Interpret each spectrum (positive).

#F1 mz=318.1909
60.0816[24] C3H10N+
70.0659[22] C4H8N+
85.0290[63] C4H5O2+
122.0273[19]
127.0869[29]
139.1118[31] C9H15O+
157.0861[45] C8H13O3+
175.0966[55] C8H15O4+
259.1179[23] C12H19O6+
318.1913[100] C15H28NO6+ precursor
Call: acylcarnitine; CAR 8:1;O2; C15H27NO6; [M+H]+. Only the carbons, unsaturation and extra oxygens of the chain are known. Retention 2.3 min.

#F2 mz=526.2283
70.0658[38]
86.0970[26]
129.1027[16]
137.0597[41] C8H9O2+
151.0755[28] C9H11O2+
163.0754[100] C10H11O2+
175.0756[20] C11H11O2+
189.0911[25] C12H13O2+
299.1280[31] C18H19O4+
317.1384[69] C18H21O5+
Call: The ion is C25H36NO11+. Retention 2.6 min.

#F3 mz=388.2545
70.0659[21]
89.0603[100] C4H9O2+
125.0966[6] C8H13O+
133.0861[59] C6H13O3+
134.0896[5]
146.0275[6]
149.0960[8] C10H13O+
177.1126[14] C8H17O4+
209.1539[12] C13H21O2+
371.2281[16] C16H35O9+
Call: The ion is C16H38NO9+. Class: Organooxygen compounds. Retention 2.4 min.

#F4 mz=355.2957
90.9772[45]
133.1013[14] C10H13+
137.0962[41] C9H13O+
141.0910[14] C8H13O2+
191.1433[15] C13H19O+
220.9348[16]
275.2007[41]
292.2271[100] C18H30NO2+
293.2110[25]
293.2301[22]
Call: The ion is C20H39N2O3+. Another ion of the same compound would help confirm this. Retention 4.4 min.

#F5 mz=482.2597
86.0607[17]
87.0447[14] C4H7O2+
97.0290[28] C5H5O2+
115.0393[24] C5H7O3+
120.0810[16]
133.0497[14] C5H9O4+
135.1171[19] C10H15+
153.1276[100] C10H17O+
267.1568[14]
336.1559[16]
Call: C21H40NO11+; most likely C21H36O11 as [M+NH4]+. No structure assigned. Retention 2.9 min.

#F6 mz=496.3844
57.0707[51] C4H9+
71.0862[55] C5H11+
74.0971[100]
85.1018[39] C6H13+
87.0446[20] C4H7O2+
89.0602[79] C4H9O2+
103.0394[61] C4H7O3+
133.0860[43] C6H13O3+
177.1122[11] C8H17O4+
283.1750[14]
Call: The ion is C25H54NO8+. Class: Carboxylic acids and derivatives. Retention 6.2 min.

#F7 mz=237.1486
95.0860[9] C7H11+
109.1016[8] C8H13+
119.0858[15] C9H11+
121.1014[10] C9H13+
123.0807[62] C8H11O+
137.0962[41] C9H13O+
159.1168[36] C12H15+
161.0963[13] C11H13O+
177.1277[20] C12H17O+
179.1068[100] C11H15O2+
Call: The ion is C14H21O3+. Retention 3.6 min.

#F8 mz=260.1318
83.0498[13] C5H7O+
93.0704[8] C7H9+
98.9847[9]
109.0288[6] C6H5O2+
122.0273[23] C3H8NO2S+
127.0756[15] C7H11O2+
139.1118[100] C9H15O+
140.1152[9]
155.1067[9] C9H15O2+
242.1206[6]
Call: C12H22NO3S+; most likely C12H21NO3S as [M+H]+. No structure assigned. Class: Carboxylic acids and derivatives. Retention 2.5 min.

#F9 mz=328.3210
56.0503[9] C3H6N+
57.0707[9] C4H9+
67.0550[9] C5H7+
81.0705[13] C6H9+
95.0861[11] C7H11+
264.8731[8]
280.3006[11] C19H38N+
292.3001[19] C20H38N+
310.3105[100] C20H40NO+
311.3140[35]
Call: C20H42NO2+; most likely C20H41NO2 as [M+H]+. No structure assigned. Retention 5.4 min.

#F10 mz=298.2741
57.0707[13] C4H9+
62.0608[100] C2H8NO+
67.0550[12] C5H7+
69.0706[21] C5H9+
81.0705[19] C6H9+
83.0861[24] C6H11+
91.8871[12]
95.0860[25] C7H11+
97.1017[16] C7H13+
298.2743[19] C18H36NO2+ precursor
Call: Fragments are those of a N-acylethanolamine. Mass fits NAE 16:1, C18H35NO2, as [M+H]+. Retention 5.7 min.

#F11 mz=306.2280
84.0450[25]
99.0445[22] C5H7O2+
101.0600[29] C5H9O2+
109.1015[16] C8H13+
130.0501[23]
143.1068[26] C8H15O2+
149.0960[29] C10H13O+
207.1380[100] C13H19O2+
225.1485[53] C13H21O3+
243.1591[30] C13H23O4+
Call: The ion is C15H32NO5+. Retention 2.5 min.

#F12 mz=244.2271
83.0862[24] C6H11+
95.0860[52] C7H11+
107.9674[19]
109.1016[45] C8H13+
121.1014[32] C9H13+
123.1170[29] C9H15+
149.1326[39] C11H17+
151.1482[48] C11H19+
191.1795[100] C14H23+
227.2009[65] C14H27O2+
Call: The ion is C14H30NO2+. Retention 4.9 min.

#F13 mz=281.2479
57.0707[53] C4H9+
69.0706[72] C5H9+
81.0705[69] C6H9+
83.0861[96] C6H11+
85.1018[59] C6H13+
95.0860[100] C7H11+
97.1017[73] C7H13+
109.1015[49] C8H13+
240.2681[77]
265.2161[64] C17H29O2+
Call: The ion is C18H33O2+. Retention 5.0 min.

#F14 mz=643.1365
70.0659[9] C4H8N+
79.0548[7] C6H7+
81.0341[10] C5H5O+
83.0498[7] C5H7O+
333.0628[100]
334.0661[15]
458.3629[7]
497.0027[6]
535.2670[7]
570.0502[7] C20H17N7NaO8S2+
Call: The ion is C24H28N8NaO8S2+. Class: Benzene and substituted derivatives. Another ion of the same compound would help confirm this. Retention 3.4 min.

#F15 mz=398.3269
57.0708[5] C4H9+
60.0816[13] C3H10N+
71.0862[14] C5H11+
85.0290[100] C4H5O2+
91.8872[8]
101.0605[7] C5H9O2+
111.0444[8] C6H7O2+
121.1015[6] C9H13+
129.0548[10] C6H9O3+
398.3264[45] C23H44NO4+ precursor
Call: The ion is C23H44NO4+. Retention 5.2 min.

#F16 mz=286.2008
60.0816[11] C3H10N+
70.0659[18] C4H8N+
85.0290[100] C4H5O2+
125.0599[18] C7H9O2+
127.0756[9] C7H11O2+
141.0659[9]
227.1278[11] C12H19O4+
251.1277[12]
269.1382[13]
286.2014[35] C15H28NO4+ precursor
Call: Level 3: CAR 8:1 | C15H27NO4 | [M+H]+. Retention 3.1 min.

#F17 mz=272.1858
99.0809[11] C6H11O+
123.0807[10] C8H11O+
127.0755[26] C7H11O2+
139.0755[19] C8H11O2+
149.0963[11] C10H13O+
219.1380[21] C14H19O2+
221.1540[15]
237.1486[100] C14H21O3+
238.1516[20]
239.1642[24]
Call: C14H26NO4+; most likely C14H22O4 as [M+NH4]+. No structure assigned. Retention 3.4 min.

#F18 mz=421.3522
57.0707[30] C4H9+
71.0862[39] C5H11+
85.1018[20] C6H13+
89.0603[100]
133.0860[52]
177.1120[7]
180.9897[16]
195.1228[19] C8H19O5+
239.1487[15] C10H23O6+
377.3265[12]
Call: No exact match. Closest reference: Laureth-5, CCCCCCCCCCCCOCCOCCOCCOCCOCCO ([M+H]+ 407.3367), shifted by +14.0157 (+CH2). Formula C23H48O6, [M+H]+. The scaffold is a hypothesis. Retention 6.2 min.

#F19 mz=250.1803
59.0499[55] C3H7O+
99.0445[14] C5H7O2+
105.0703[8] C8H9+
109.0653[5] C7H9O+
117.0913[5] C6H13O2+
121.0650[6] C8H9O+
151.1116[5] C10H15O+
175.1117[6] C12H15O+
232.1698[15] C15H22NO+
250.1802[100] C15H24NO2+ precursor
Call: The ion is C15H24NO2+. Retention 2.7 min.

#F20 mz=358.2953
81.0706[7] C6H9+
95.0860[10] C7H11+
107.0859[12] C8H11+
121.1014[17] C9H13+
177.1638[100] C13H21+
178.1670[12]
195.1750[8] C13H23O+
277.2162[12] C18H29O2+
291.1178[39]
295.2274[8] C18H31O3+
Call: C20H40NO4+; most likely C20H36O4 as [M+NH4]+. No structure assigned. Retention 4.5 min.

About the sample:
Organism or sample type: Homo sapiens
MS platform: Q Exactive
Study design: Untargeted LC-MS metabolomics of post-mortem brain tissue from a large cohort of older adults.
Material: brain tissue
Project: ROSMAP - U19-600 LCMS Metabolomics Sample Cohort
